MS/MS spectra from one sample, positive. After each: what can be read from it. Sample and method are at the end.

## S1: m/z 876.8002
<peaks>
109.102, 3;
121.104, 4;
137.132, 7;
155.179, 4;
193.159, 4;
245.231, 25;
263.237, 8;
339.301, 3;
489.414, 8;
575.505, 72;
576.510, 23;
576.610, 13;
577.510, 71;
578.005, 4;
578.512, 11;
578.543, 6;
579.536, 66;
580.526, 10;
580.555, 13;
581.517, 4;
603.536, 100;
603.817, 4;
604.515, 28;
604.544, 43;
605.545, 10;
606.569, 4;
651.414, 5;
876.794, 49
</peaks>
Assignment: Lipid: TG 52:2 (C55H102O6, [M+NH4]+). Elutes at 8.9 min. Collision energy 20.
Peak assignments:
137.132 C10H17+
263.237 C18H31O+
489.414 C28H57O6+
575.505 C37H67O4+
576.610 C39H78NO+
579.536 C37H71O4+
581.517 C36H69O5+
603.536 C39H71O4+
604.544 C39H72O4+•
876.794 C55H106NO6+ (precursor)

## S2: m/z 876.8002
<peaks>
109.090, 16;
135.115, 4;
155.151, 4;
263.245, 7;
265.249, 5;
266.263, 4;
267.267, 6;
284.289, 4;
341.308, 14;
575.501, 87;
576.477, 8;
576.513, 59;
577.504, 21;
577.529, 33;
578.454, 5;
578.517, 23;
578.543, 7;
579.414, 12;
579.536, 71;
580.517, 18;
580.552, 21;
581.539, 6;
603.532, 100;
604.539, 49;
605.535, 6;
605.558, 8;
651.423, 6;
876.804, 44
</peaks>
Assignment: Composition C55H106NO6+; not identified further. Class: Glycerolipids. Confidence 0.99. Elutes at 8.9 min. Collision energy 20.
Peak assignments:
267.267 C18H35O+
341.308 C24H39N+•
575.501 C37H67O4+
576.513 C37H68O4+•
577.504 C36H67NO4+•
578.517 C36H68NO4+
579.536 C37H71O4+
603.532 C39H71O4+
876.804 C55H106NO6+ (precursor)

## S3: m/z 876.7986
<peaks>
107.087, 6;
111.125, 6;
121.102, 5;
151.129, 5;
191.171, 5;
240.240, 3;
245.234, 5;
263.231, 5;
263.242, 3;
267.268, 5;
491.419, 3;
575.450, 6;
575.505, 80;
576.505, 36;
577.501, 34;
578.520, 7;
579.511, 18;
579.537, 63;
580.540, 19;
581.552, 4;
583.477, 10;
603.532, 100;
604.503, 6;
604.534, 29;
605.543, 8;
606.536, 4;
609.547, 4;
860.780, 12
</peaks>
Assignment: [M+NH4]+ of TG 52:2, C55H102O6 (rule-based lipid annotation). Elutes at 9.0 min. Collision energy 20.
Peak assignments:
121.102 C9H13+
267.268 C18H35O+
575.505 C37H67O4+
579.537 C37H71O4+
581.552 C37H73O4+
603.532 C39H71O4+
609.547 C38H73O5+
860.780 C55H104O6+•

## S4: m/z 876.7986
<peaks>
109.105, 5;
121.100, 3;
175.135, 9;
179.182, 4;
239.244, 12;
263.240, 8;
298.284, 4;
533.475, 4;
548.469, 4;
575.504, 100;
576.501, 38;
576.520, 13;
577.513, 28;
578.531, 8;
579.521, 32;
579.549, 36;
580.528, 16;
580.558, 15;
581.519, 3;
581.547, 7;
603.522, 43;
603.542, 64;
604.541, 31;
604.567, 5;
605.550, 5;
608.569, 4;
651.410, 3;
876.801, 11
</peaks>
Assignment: Composition C55H106NO6+; not identified further. Class: Glycerolipids. Confidence 0.98. Elutes at 9.0 min. Collision energy 20.
Peak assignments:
575.504 C37H67O4+
576.501 C36H66NO4+
576.520 C33H70NO6+
580.528 C36H70NO4+
603.522 C38H69NO4+•
604.541 C39H72O4+•
604.567 C39H74NO3+
876.801 C55H106NO6+ (precursor)

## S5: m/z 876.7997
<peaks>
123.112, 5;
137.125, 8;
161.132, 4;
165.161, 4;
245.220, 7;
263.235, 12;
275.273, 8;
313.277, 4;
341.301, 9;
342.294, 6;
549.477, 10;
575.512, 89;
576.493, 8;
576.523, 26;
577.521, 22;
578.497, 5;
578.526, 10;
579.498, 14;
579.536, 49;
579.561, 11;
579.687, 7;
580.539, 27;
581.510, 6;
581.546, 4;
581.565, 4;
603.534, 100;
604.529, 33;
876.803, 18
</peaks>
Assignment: Composition C55H106NO6+; not identified further. Class: Glycerolipids. Confidence 1.00. Elutes at 9.0 min. Collision energy 20.
Peak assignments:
161.132 C12H17+
275.273 C20H35+
549.477 C34H63NO4+•
577.521 C37H69O4+
579.498 C36H67O5+
579.536 C37H71O4+
603.534 C39H71O4+
604.529 C38H70NO4+
876.803 C55H106NO6+ (precursor)

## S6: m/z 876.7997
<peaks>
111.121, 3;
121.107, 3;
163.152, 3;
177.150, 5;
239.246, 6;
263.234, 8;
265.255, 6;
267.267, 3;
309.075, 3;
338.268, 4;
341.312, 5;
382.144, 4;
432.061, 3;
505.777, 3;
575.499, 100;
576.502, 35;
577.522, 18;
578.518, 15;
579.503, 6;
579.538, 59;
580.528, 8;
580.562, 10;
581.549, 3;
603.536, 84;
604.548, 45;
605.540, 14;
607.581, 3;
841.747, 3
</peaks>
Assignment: Level 3: TG 52:2 | C55H102O6 | [M+NH4]+. Elutes at 9.0 min. Collision energy 20.
Peak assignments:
577.522 C37H69O4+
579.538 C37H71O4+
580.528 C36H70NO4+
603.536 C39H71O4+

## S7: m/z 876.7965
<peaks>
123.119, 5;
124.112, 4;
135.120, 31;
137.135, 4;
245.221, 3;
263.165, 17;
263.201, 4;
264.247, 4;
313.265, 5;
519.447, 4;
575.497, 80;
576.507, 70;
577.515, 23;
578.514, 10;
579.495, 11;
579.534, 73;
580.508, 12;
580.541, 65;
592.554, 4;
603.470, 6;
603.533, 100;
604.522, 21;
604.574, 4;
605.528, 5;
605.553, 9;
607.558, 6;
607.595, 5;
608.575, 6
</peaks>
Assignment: Level 3: TG 52:2 | C55H102O6 | [M+NH4]+. Sum composition; the individual chains are not resolved. Elutes at 9.0 min. Collision energy 20.
Peak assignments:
263.165 C16H23O3+
579.534 C37H71O4+
603.533 C39H71O4+
605.553 C39H73O4+

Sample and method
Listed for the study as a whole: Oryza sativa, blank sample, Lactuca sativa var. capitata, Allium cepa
Mass spectrometer: Waters Xevo G2 Q-Tof
Sample metadata: tissue: fruit storage parenchyma(fruit flesh); organism: Musa x paradisiaca
Study: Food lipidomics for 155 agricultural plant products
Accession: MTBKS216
